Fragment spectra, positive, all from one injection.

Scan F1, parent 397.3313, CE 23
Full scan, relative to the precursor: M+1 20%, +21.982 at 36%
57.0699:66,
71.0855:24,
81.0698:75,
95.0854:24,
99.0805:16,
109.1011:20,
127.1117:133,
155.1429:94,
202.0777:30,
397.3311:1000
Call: Peaks explained: 155.1429 C10H19O+, 127.1117 C8H15O+, 95.0854 C7H11+, 81.0698 C6H9+, 71.0855 C5H11+, 57.0699 C4H9+. The ion is C24H45O4+. May be an in-source fragment. (p = 0.99). It comes off at 668 s.

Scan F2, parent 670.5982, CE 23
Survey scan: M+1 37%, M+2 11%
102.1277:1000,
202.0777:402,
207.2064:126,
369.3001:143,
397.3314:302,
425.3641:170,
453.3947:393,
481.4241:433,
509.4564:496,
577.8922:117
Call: The ion is C40H80NO6+. (p = 0.97). It comes off at 665 s.

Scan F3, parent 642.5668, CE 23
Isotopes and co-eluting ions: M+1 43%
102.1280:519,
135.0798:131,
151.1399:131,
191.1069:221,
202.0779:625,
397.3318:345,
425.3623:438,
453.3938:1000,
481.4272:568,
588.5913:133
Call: The ion is C38H76NO6+. (p = 1.00). It comes off at 659 s.

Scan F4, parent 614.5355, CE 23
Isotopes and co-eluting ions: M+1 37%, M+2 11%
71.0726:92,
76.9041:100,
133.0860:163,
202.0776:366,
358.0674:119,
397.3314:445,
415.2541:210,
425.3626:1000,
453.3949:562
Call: Likely formula C36H68O6 ([M+NH4]+, ion C36H72NO6+). (p = 0.98). It comes off at 663 s.

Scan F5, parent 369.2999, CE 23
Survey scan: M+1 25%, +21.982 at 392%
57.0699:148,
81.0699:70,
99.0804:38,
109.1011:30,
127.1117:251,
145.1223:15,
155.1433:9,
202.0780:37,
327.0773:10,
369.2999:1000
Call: The ion is C22H41O4+. Class: Fatty Acyls. (p = 1.00). It comes off at 660 s.

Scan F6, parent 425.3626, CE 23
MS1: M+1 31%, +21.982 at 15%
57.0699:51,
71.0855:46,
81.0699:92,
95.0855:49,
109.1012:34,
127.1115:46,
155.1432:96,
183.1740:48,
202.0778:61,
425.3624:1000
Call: The ion is C26H49O4+. May be an in-source fragment. (p = 1.00). It comes off at 663 s.

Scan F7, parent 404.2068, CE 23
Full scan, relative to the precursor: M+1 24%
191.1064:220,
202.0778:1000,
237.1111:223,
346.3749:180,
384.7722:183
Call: The ion is C22H30NO6+. (p = 0.91). It comes off at 659 s.

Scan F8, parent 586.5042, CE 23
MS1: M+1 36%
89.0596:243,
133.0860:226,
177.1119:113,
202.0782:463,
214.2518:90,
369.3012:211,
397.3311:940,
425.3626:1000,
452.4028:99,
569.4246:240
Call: Ion formula probably C34H68NO6+. It comes off at 662 s.

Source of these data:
Sample origin: Homo sapiens
Acquired on: Thermo Orbitrap Exploris 240
Study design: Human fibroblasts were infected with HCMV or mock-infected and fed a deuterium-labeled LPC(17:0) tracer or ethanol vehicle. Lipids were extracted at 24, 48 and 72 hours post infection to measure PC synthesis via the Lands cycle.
Strain: HFF-hTERT fibroblasts
Material: cultured fibroblast cells
Treatment: HCMV infection (TB40/E-GFP)
Time: 24 hours post infection
Study: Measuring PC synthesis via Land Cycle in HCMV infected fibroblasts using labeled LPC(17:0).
